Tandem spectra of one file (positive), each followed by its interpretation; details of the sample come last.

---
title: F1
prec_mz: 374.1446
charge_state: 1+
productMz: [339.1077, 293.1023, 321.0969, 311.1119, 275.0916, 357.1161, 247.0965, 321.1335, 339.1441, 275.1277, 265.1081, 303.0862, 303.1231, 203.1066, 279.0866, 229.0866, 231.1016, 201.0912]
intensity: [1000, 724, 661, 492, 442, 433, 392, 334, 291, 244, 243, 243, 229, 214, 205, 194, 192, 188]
ion: ["C16H19O8+ (loss of H2O + NH3)", "C15H17O6+ (loss of CH7NO3)", "C16H17O7+ (loss of 2 H2O + NH3)", null, "C15H15O5+ (loss of CH9NO4)", null, "C14H15O4+", null, null, null, "C14H17O5+", null, null, "C13H15O2+", "C14H15O6+ (loss of C2H9NO3)", "C14H13O3+", "C14H15O3+", "C13H13O2+"]
Annotation: Likely formula C16H20O9 ([M+NH4]+, ion C16H24NO9+). Confidence 0.99. Observed at 3.2 min.

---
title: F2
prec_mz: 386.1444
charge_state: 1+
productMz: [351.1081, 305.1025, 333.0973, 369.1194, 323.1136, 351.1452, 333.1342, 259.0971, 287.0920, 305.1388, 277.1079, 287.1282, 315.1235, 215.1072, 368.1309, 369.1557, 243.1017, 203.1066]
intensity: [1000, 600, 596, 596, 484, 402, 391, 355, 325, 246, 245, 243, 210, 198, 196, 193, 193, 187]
ion: ["C17H19O8+ (loss of H2O + NH3)", "C16H17O6+ (loss of CH7NO3)", "C17H17O7+ (loss of 2 H2O + NH3)", "C17H21O9+ (loss of NH3)", "C16H19O7+ (loss of CH5NO2)", null, null, "C15H15O4+", "C16H15O5+ (loss of CH9NO4)", null, "C15H17O5+", null, null, "C14H15O2+", null, null, "C15H15O3+", "C13H15O2+"]
Annotation: Composition C17H24NO9+; not identified further. Confidence 1.00. Observed at 3.2 min.

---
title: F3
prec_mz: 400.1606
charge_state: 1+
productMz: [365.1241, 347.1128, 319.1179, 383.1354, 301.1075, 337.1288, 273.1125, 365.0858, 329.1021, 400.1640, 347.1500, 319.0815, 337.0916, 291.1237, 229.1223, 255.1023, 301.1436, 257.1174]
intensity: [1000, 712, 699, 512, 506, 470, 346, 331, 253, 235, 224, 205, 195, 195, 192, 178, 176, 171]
ion: ["C18H21O8+ (loss of H2O + NH3)", "C18H19O7+ (loss of 2 H2O + NH3)", "C17H19O6+ (loss of CH7NO3)", "C18H23O9+ (loss of NH3)", "C17H17O5+ (loss of CH9NO4)", "C17H21O7+ (loss of CH5NO2)", "C16H17O4+", null, "C18H17O6+ (loss of H9NO3)", "C18H26NO9+ (precursor)", null, "C16H15O7+ (loss of C2H11NO2)", null, "C16H19O5+", "C15H17O2+", "C16H15O3+", null, "C16H17O3+"]
Annotation: Composition C18H26NO9+; not identified further. Confidence 1.00. Observed at 3.3 min.

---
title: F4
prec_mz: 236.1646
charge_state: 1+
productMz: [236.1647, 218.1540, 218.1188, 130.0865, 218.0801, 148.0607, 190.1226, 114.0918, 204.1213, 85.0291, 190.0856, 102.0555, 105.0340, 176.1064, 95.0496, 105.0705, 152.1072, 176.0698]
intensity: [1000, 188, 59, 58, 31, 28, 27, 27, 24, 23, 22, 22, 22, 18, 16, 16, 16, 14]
ion: ["C14H22NO2+ (precursor)", "C14H20NO+ (loss of H2O)", null, "C6H12NO2+", null, null, "C12H16NO+ (loss of C2H6O)", "C6H12NO+", null, "C4H5O2+", null, "C4H8NO2+", "C7H5O+", null, "C6H7O+", "C8H9+", "C9H14NO+ (loss of C5H8O)", null]
Annotation: Composition C14H22NO2+; not identified further. Confidence 0.93. Observed at 3.3 min.

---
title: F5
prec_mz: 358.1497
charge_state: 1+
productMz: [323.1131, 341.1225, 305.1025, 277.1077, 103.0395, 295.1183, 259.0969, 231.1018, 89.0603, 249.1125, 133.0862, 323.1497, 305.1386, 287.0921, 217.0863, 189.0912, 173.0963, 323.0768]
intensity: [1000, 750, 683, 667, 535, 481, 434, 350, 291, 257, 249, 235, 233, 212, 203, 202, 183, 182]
ion: ["C16H19O7+ (loss of H2O + NH3)", null, "C16H17O6+ (loss of 2 H2O + NH3)", "C15H17O5+ (loss of CH7NO3)", "C4H7O3+", "C15H19O6+ (loss of CH5NO2)", "C15H15O4+ (loss of CH9NO4)", "C14H15O3+", "C4H9O2+", "C14H17O4+", null, null, null, "C16H15O5+ (loss of H9NO3)", "C13H13O3+", "C12H13O2+", "C12H13O+", null]
Annotation: Likely formula C16H20O8 ([M+NH4]+, ion C16H24NO8+). Confidence 0.98. Observed at 3.3 min.

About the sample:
Source given for the study: environmental samples
Acquired on: Q Exactive
Study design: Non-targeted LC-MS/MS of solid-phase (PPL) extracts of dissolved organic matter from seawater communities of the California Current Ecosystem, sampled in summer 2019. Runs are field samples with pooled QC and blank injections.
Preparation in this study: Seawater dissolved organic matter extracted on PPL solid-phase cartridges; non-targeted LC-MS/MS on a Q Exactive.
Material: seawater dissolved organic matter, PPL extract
Extract: PPL solid-phase extraction
Setting: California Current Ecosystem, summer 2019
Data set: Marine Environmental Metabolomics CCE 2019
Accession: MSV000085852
